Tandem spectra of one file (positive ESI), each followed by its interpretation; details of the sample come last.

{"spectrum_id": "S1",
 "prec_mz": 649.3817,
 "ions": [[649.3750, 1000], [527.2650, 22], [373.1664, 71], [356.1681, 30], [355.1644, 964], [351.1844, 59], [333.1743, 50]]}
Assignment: Not annotated. Energy setting: 27.5.

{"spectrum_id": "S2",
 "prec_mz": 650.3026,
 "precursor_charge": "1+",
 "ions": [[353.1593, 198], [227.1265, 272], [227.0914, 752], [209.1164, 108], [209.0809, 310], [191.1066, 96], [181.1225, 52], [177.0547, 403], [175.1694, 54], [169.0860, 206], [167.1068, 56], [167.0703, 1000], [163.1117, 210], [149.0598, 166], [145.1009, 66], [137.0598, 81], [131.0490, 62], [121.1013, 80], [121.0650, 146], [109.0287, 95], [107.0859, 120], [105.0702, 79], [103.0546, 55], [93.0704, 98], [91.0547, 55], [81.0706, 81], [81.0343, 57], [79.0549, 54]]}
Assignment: Ion C29H48NO15+, likely [M+NH4]+ of C29H44O15; structure open. Energy setting: 27.5.
Annotated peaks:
  79.0549: C6H7+
  81.0343: C5H5O+
  81.0706: C6H9+
  91.0547: C7H7+
  93.0704: C7H9+
  103.0546: C8H7+
  105.0702: C8H9+
  107.0859: C8H11+
  109.0287: C6H5O2+
  121.0650: C8H9O+
  121.1013: C9H13+
  131.0490: C9H7O+
  137.0598: C8H9O2+
  145.1009: C11H13+
  149.0598: C9H9O2+
  163.1117: C11H15O+
  167.0703: C9H11O3+
  167.1068: C10H15O2+
  169.0860: C9H13O3+
  175.1694: C10H23O2+
  177.0547: C10H9O3+
  181.1225: C11H17O2+
  191.1066: C12H15O2+
  209.0809: C11H13O4+
  227.0914: C11H15O5+
  353.1593: C18H25O7+

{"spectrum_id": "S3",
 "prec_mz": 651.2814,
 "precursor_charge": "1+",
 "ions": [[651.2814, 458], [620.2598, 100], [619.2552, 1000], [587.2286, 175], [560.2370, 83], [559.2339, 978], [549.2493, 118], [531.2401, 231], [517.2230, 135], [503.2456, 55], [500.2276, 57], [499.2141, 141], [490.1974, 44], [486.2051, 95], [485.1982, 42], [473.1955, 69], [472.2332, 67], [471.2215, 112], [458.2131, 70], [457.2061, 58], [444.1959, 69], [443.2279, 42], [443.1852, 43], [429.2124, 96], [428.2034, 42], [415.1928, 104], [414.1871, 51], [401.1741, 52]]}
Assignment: Ion C37H39N4O7+, likely [M+H]+ of C37H38N4O7; structure open. Energy setting: 27.5.
Candidates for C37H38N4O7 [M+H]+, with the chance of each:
  Petasiphyll A, C=Cc1c(C)c2cc3nc(c4c5[nH]c(cc6nc(cc1[nH]2)C(C=O)=C6CC)c(C)c5C(=O)C4(OC)C(=O)OC)C(CCC(=O)OC)C3C: 13%
  C=Cc1c(C)c2cc3nc(c(C(=O)C(=O)OC)c4nc(cc5[nH]c(cc1[nH]2)c(C)c5CC)C(C)=C4C(=O)OC)C(CCC(=O)OC)=C3C (in silico): 5%
  something else: 82%
Annotated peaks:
  414.1871: C30H24NO+
  415.1928: C28H23N4+
  443.1852: C28H27O5+
  444.1959: C31H26NO2+
  458.2131: C32H28NO2+
  471.2215: C33H29NO2+•
  490.1974: C27H28N3O6+
  499.2141: C32H27N4O2+
  503.2456: C32H31N4O2+
  549.2493: C33H33N4O4+
  559.2339: C34H31N4O4+
  587.2286: C35H31N4O5+
  619.2552: C36H35N4O6+
  651.2814: C37H39N4O7+ (precursor)

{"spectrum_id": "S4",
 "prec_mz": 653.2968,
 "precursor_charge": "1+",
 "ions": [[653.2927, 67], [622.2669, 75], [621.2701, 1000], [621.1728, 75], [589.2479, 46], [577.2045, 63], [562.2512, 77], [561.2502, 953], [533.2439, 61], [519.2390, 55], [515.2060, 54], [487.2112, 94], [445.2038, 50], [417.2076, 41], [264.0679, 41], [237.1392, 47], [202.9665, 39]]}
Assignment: Ion C37H41N4O7+, likely [M+H]+ of C37H40N4O7; structure open. Likely class: Tetrapyrroles and derivatives. Energy setting: 27.5.
Candidates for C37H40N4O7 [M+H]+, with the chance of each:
  C=Cc1c2[nH]c(c1C)C=C1N=C(C(=C(O)C(=O)OC)C3=NC(=CC4=NC(=C2)C(C)=C4CC)C(C)=C3C(=O)OC)C(CCC(=O)OC)C1C: 14%
  C=Cc1c(C)c2cc3nc(c4c5nc(cc6[nH]c(cc1[nH]2)c(C)c6CC)C(C)=C5C(=O)OC4(OC)C(=O)OC)C(CCC(=O)OC)C3C: 8%
  something else: 78%
Annotated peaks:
  237.1392: C16H17N2+
  445.2038: C29H25N4O+
  533.2439: C34H33N2O4+
  561.2502: C34H33N4O4+
  621.2701: C36H37N4O6+
  653.2927: C37H41N4O7+ (precursor)

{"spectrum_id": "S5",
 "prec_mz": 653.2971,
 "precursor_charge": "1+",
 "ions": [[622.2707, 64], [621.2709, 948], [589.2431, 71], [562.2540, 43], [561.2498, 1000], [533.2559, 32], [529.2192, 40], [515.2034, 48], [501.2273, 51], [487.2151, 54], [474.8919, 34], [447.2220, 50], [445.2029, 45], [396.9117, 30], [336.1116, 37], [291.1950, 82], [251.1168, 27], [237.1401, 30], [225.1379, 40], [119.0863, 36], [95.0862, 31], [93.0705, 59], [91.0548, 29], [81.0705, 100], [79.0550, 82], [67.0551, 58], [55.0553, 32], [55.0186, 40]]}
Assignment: Ion C37H41N4O7+, likely [M+H]+ of C37H40N4O7; structure open. Likely class: Tetrapyrroles and derivatives. Energy setting: 27.5.
Candidates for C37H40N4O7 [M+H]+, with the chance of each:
  C=Cc1c2[nH]c(c1C)C=C1N=C(C(=C(O)C(=O)OC)C3=NC(=CC4=NC(=C2)C(C)=C4CC)C(C)=C3C(=O)OC)C(CCC(=O)OC)C1C: 14%
  C=Cc1c(C)c2cc3nc(c4c5nc(cc6[nH]c(cc1[nH]2)c(C)c6CC)C(C)=C5C(=O)OC4(OC)C(=O)OC)C(CCC(=O)OC)C3C: 8%
  something else: 78%
Annotated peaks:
  55.0186: C3H3O+
  67.0551: C5H7+
  79.0550: C6H7+
  81.0705: C6H9+
  93.0705: C7H9+
  501.2273: C31H33O6+
  561.2498: C34H33N4O4+
  621.2709: C36H37N4O6+

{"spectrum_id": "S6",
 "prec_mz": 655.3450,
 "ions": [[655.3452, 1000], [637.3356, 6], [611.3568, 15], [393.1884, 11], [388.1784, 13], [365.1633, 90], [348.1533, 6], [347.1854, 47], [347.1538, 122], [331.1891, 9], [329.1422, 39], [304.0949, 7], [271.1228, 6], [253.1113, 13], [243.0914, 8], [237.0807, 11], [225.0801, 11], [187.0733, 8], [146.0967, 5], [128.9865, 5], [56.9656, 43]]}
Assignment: Not annotated. Energy setting: 27.5.

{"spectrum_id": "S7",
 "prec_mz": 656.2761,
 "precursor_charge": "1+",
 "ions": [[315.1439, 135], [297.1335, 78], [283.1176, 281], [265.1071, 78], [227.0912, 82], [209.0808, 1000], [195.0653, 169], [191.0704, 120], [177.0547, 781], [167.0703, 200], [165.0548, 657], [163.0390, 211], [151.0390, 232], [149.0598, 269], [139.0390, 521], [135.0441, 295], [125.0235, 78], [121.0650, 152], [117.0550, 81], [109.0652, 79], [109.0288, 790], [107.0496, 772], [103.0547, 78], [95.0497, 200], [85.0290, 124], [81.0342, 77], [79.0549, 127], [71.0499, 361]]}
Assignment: Ion C27H46NO17+, likely [M+NH4]+ of C27H42O17; structure open. Energy setting: 27.5.
Annotated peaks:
  71.0499: C4H7O+
  79.0549: C6H7+
  81.0342: C5H5O+
  85.0290: C4H5O2+
  95.0497: C6H7O+
  103.0547: C8H7+
  107.0496: C7H7O+
  109.0288: C6H5O2+
  109.0652: C7H9O+
  117.0550: C5H9O3+
  121.0650: C8H9O+
  125.0235: C6H5O3+
  135.0441: C8H7O2+
  139.0390: C7H7O3+
  149.0598: C9H9O2+
  151.0390: C8H7O3+
  163.0390: C9H7O3+
  165.0548: C9H9O3+
  167.0703: C9H11O3+
  177.0547: C10H9O3+
  191.0704: C11H11O3+
  195.0653: C10H11O4+
  209.0808: C11H13O4+
  227.0912: C11H15O5+
  265.1071: C14H17O5+
  283.1176: C14H19O6+
  297.1335: C15H21O6+
  315.1439: C15H23O7+

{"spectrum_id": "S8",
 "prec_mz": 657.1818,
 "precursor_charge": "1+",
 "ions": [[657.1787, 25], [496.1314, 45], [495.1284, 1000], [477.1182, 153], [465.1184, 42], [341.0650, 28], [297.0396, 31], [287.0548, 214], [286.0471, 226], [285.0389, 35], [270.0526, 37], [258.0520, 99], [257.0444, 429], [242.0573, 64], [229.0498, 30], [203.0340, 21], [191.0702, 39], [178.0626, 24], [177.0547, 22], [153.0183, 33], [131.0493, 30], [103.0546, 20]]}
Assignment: Ion C32H33O15+, likely [M+H]+ of C32H32O15; structure open. Energy setting: 27.5.
Annotated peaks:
  257.0444: C14H9O5+
  286.0471: C15H10O6+•
  287.0548: C15H11O6+
  465.1184: C25H21O9+
  477.1182: C26H21O9+
  495.1284: C26H23O10+
  657.1787: C32H33O15+ (precursor)

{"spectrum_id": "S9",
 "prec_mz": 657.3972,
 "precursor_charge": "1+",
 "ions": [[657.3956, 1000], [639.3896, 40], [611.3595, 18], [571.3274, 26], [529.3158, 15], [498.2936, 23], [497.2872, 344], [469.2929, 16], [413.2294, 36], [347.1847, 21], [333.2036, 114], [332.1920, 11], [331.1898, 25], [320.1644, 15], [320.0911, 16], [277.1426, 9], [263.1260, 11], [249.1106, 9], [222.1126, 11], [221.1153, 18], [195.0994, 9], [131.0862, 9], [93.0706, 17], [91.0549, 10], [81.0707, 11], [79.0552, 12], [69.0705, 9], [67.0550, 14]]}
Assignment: Ion C36H58NaO9+, likely [M+Na]+ of C36H58O9; structure open. Energy setting: 27.5.
Annotated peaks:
  67.0550: C5H7+
  93.0706: C7H9+
  221.1153: C11H18NaO3+
  333.2036: C18H30NaO4+
  413.2294: C23H34NaO5+
  469.2929: C27H42NaO5+
  497.2872: C28H42NaO6+
  639.3896: C36H56NaO8+
  657.3956: C36H58NaO9+ (precursor)

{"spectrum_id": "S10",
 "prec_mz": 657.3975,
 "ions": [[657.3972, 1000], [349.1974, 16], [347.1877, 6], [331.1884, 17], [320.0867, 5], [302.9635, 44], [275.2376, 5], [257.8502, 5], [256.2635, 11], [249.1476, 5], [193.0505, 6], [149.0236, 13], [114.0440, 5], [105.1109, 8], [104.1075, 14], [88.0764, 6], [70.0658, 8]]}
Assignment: Unknown. Energy setting: 27.5.

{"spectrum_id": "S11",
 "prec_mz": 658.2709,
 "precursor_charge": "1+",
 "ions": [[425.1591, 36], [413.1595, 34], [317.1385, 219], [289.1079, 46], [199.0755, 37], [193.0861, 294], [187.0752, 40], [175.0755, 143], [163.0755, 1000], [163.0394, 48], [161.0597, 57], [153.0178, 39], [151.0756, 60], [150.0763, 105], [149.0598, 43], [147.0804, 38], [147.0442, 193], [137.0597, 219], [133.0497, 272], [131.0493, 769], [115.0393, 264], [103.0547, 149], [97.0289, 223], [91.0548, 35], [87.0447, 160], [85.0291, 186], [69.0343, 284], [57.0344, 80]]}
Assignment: Ion C30H44NO15+, likely [M+NH4]+ of C30H40O15; structure open. Energy setting: 27.5.
Annotated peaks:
  57.0344: C3H5O+
  69.0343: C4H5O+
  85.0291: C4H5O2+
  87.0447: C4H7O2+
  97.0289: C5H5O2+
  103.0547: C8H7+
  115.0393: C5H7O3+
  131.0493: C9H7O+
  133.0497: C5H9O4+
  137.0597: C8H9O2+
  147.0442: C9H7O2+
  149.0598: C9H9O2+
  150.0763: C5H12NO4+
  151.0756: C9H11O2+
  161.0597: C10H9O2+
  163.0394: C9H7O3+
  163.0755: C10H11O2+
  175.0755: C11H11O2+
  187.0752: C12H11O2+
  193.0861: C11H13O3+
  289.1079: C16H17O5+
  317.1385: C18H21O5+

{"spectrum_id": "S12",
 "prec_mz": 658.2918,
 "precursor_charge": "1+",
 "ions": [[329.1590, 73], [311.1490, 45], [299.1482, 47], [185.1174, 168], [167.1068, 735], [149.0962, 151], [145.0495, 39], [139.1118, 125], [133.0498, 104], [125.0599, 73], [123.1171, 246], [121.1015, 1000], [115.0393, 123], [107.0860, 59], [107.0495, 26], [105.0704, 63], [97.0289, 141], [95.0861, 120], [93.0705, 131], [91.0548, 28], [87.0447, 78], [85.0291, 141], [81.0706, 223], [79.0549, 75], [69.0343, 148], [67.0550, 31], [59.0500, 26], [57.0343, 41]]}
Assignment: Ion C27H48NO17+, likely [M+NH4]+ of C27H44O17; structure open. Energy setting: 27.5.
Annotated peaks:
  57.0343: C3H5O+
  69.0343: C4H5O+
  79.0549: C6H7+
  81.0706: C6H9+
  85.0291: C4H5O2+
  87.0447: C4H7O2+
  93.0705: C7H9+
  95.0861: C7H11+
  97.0289: C5H5O2+
  105.0704: C8H9+
  107.0860: C8H11+
  115.0393: C5H7O3+
  121.1015: C9H13+
  123.1171: C9H15+
  125.0599: C7H9O2+
  133.0498: C5H9O4+
  139.1118: C9H15O+
  149.0962: C10H13O+
  167.1068: C10H15O2+
  185.1174: C10H17O3+
  311.1490: C16H23O6+

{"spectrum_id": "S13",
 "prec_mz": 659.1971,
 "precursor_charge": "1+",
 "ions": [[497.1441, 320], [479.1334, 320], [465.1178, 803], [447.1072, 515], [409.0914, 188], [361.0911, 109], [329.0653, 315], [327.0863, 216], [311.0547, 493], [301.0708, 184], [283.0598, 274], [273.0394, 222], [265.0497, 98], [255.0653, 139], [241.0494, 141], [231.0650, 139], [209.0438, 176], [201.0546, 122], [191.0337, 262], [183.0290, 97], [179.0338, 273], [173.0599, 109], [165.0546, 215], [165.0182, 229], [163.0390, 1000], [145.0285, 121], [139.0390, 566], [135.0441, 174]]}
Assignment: Best ion formula, uncertain: C32H35O15+. Energy setting: 27.5.
Annotated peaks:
  135.0441: C8H7O2+
  139.0390: C7H7O3+
  145.0285: C9H5O2+
  163.0390: C9H7O3+
  165.0182: C8H5O4+
  165.0546: C9H9O3+
  173.0599: C11H9O2+
  179.0338: C9H7O4+
  183.0290: C8H7O5+
  191.0337: C10H7O4+
  201.0546: C12H9O3+
  231.0650: C13H11O4+
  241.0494: C14H9O4+
  255.0653: C15H11O4+
  265.0497: C16H9O4+
  273.0394: C14H9O6+
  283.0598: C16H11O5+
  301.0708: C16H13O6+
  311.0547: C17H11O6+
  327.0863: C18H15O6+
  329.0653: C17H13O7+
  409.0914: C22H17O8+
  447.1072: C25H19O8+
  465.1178: C25H21O9+
  479.1334: C26H23O9+
  497.1441: C26H25O10+

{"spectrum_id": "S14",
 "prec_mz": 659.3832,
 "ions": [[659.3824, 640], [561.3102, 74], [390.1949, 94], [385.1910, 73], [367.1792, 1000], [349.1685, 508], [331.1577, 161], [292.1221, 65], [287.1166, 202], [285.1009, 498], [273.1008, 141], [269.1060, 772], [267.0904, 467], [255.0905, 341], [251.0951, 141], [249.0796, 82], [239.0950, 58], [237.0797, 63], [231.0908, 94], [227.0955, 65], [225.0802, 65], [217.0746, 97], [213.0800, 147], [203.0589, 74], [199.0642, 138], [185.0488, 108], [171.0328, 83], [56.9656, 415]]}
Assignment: No annotation. Energy setting: 27.5.

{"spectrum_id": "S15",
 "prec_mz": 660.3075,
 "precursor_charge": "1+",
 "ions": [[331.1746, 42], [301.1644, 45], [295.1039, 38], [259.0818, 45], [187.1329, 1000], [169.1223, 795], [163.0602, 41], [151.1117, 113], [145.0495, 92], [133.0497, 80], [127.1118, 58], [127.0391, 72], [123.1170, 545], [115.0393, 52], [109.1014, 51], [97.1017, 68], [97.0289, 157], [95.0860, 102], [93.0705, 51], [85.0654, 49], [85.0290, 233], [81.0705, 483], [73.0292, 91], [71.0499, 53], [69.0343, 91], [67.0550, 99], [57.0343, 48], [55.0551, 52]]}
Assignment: Ion C27H50NO17+, likely [M+NH4]+ of C27H46O17; structure open. Energy setting: 27.5.
Annotated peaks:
  55.0551: C4H7+
  57.0343: C3H5O+
  67.0550: C5H7+
  69.0343: C4H5O+
  71.0499: C4H7O+
  73.0292: C3H5O2+
  81.0705: C6H9+
  85.0290: C4H5O2+
  85.0654: C5H9O+
  93.0705: C7H9+
  95.0860: C7H11+
  97.0289: C5H5O2+
  97.1017: C7H13+
  109.1014: C8H13+
  115.0393: C5H7O3+
  123.1170: C9H15+
  127.0391: C6H7O3+
  127.1118: C8H15O+
  133.0497: C5H9O4+
  145.0495: C6H9O4+
  151.1117: C10H15O+
  163.0602: C6H11O5+
  169.1223: C10H17O2+
  187.1329: C10H19O3+
  259.0818: C11H15O7+
  301.1644: C15H25O6+

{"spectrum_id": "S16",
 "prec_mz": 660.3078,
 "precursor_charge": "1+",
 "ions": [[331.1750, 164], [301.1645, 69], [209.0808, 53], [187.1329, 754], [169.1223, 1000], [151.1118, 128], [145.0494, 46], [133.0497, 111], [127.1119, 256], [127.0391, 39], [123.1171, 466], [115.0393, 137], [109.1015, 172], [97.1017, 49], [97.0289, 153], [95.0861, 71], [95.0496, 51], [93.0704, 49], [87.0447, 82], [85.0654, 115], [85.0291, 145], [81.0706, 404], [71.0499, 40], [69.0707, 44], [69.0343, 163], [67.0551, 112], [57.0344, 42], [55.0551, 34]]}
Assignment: Ion C27H50NO17+, likely [M+NH4]+ of C27H46O17; structure open. Energy setting: 27.5.
Annotated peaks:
  57.0344: C3H5O+
  67.0551: C5H7+
  69.0343: C4H5O+
  69.0707: C5H9+
  71.0499: C4H7O+
  81.0706: C6H9+
  85.0291: C4H5O2+
  85.0654: C5H9O+
  87.0447: C4H7O2+
  93.0704: C7H9+
  95.0496: C6H7O+
  95.0861: C7H11+
  97.0289: C5H5O2+
  97.1017: C7H13+
  109.1015: C8H13+
  115.0393: C5H7O3+
  123.1171: C9H15+
  127.1119: C8H15O+
  133.0497: C5H9O4+
  145.0494: C6H9O4+
  151.1118: C10H15O+
  169.1223: C10H17O2+
  187.1329: C10H19O3+
  209.0808: C11H13O4+
  301.1645: C15H25O6+
  331.1750: C16H27O7+

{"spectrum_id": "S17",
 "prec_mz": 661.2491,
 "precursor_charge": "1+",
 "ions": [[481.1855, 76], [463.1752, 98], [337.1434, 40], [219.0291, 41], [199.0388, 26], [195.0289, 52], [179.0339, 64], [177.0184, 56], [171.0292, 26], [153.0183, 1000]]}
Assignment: Composition C33H41O14+; not identified further. Energy setting: 27.5.
Annotated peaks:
  153.0183: C7H5O4+
  177.0184: C9H5O4+
  179.0339: C9H7O4+
  195.0289: C9H7O5+
  219.0291: C11H7O5+
  337.1434: C21H21O4+
  463.1752: C27H27O7+
  481.1855: C27H29O8+

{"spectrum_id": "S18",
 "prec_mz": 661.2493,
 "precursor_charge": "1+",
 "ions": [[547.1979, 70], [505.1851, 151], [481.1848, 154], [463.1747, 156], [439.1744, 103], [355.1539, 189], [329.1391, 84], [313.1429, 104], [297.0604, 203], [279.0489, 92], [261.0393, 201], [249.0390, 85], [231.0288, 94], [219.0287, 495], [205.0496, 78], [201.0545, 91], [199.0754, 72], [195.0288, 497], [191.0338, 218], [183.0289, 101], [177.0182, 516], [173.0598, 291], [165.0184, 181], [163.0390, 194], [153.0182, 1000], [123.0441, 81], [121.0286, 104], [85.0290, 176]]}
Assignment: Composition C33H41O14+; not identified further. Energy setting: 27.5.
Annotated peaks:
  85.0290: C4H5O2+
  121.0286: C7H5O2+
  123.0441: C7H7O2+
  153.0182: C7H5O4+
  163.0390: C9H7O3+
  165.0184: C8H5O4+
  173.0598: C11H9O2+
  177.0182: C9H5O4+
  183.0289: C8H7O5+
  191.0338: C10H7O4+
  195.0288: C9H7O5+
  199.0754: C13H11O2+
  201.0545: C12H9O3+
  205.0496: C11H9O4+
  219.0287: C11H7O5+
  231.0288: C12H7O5+
  249.0390: C12H9O6+
  261.0393: C13H9O6+
  297.0604: C13H13O8+
  329.1391: C19H21O5+
  355.1539: C21H23O5+
  463.1747: C27H27O7+
  547.1979: C31H31O9+

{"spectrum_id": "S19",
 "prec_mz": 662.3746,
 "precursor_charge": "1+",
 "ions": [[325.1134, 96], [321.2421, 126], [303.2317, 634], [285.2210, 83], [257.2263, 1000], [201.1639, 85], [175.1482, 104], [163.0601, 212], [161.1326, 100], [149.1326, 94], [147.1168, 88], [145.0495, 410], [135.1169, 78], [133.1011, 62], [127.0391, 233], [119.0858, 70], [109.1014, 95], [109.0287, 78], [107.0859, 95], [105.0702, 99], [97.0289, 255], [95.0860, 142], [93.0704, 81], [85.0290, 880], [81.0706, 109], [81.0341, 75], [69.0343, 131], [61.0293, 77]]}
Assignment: Ion C32H56NO13+, likely [M+NH4]+ of C32H52O13; structure open. Likely class: Prenol lipids. Energy setting: 27.5.
Annotated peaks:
  61.0293: C2H5O2+
  69.0343: C4H5O+
  81.0341: C5H5O+
  81.0706: C6H9+
  85.0290: C4H5O2+
  93.0704: C7H9+
  95.0860: C7H11+
  97.0289: C5H5O2+
  105.0702: C8H9+
  107.0859: C8H11+
  109.0287: C6H5O2+
  109.1014: C8H13+
  119.0858: C9H11+
  127.0391: C6H7O3+
  133.1011: C10H13+
  135.1169: C10H15+
  145.0495: C6H9O4+
  147.1168: C11H15+
  149.1326: C11H17+
  161.1326: C12H17+
  163.0601: C6H11O5+
  175.1482: C13H19+
  201.1639: C15H21+
  257.2263: C19H29+
  285.2210: C20H29O+
  303.2317: C20H31O2+
  325.1134: C12H21O10+

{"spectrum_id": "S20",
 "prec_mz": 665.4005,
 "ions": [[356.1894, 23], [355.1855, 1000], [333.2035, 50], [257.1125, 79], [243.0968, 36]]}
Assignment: Unknown. Energy setting: 27.5.

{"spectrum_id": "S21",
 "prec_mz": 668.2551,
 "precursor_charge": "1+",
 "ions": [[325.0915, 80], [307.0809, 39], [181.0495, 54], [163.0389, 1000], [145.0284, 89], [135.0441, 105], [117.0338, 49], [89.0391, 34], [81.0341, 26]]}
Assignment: Ion C31H42NO15+, likely [M+NH4]+ of C31H38O15; structure open. Likely class: Organooxygen compounds. Energy setting: 27.5.
Annotated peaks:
  117.0338: C8H5O+
  135.0441: C8H7O2+
  145.0284: C9H5O2+
  163.0389: C9H7O3+
  181.0495: C9H9O4+
  325.0915: C15H17O8+

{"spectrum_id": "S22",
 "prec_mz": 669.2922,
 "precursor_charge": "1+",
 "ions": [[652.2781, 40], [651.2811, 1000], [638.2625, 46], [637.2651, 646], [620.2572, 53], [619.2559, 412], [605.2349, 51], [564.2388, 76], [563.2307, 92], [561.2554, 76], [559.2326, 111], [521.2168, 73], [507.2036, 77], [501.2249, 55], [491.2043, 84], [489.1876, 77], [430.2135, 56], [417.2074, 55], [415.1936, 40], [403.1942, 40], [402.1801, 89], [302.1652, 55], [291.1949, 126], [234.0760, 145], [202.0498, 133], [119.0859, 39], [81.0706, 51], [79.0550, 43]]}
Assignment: Ion C37H41N4O8+, likely [M+H]+ of C37H40N4O8; structure open. Likely class: Tetrapyrroles and derivatives. Energy setting: 27.5.
Candidates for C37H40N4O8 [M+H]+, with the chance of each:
  C=Cc1c(C)c2cc3nc(c4c5nc(cc6[nH]c(cc1[nH]2)c(C)c6CC)C(C)=C5C(=O)OC4(O)C(=O)OC)C(CCC(=O)OCCO)C3C: 10%
  something else: 90%
Annotated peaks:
  79.0550: C6H7+
  81.0706: C6H9+
  202.0498: C11H8NO3+
  234.0760: C12H12NO4+
  291.1949: C16H25N3O2+•
  302.1652: C20H20N3+
  430.2135: C26H28N3O3+
  501.2249: C26H33N2O8+
  563.2307: C33H31N4O5+
  564.2388: C35H34NO6+
  619.2559: C36H35N4O6+
  637.2651: C36H37N4O7+
  651.2811: C37H39N4O7+
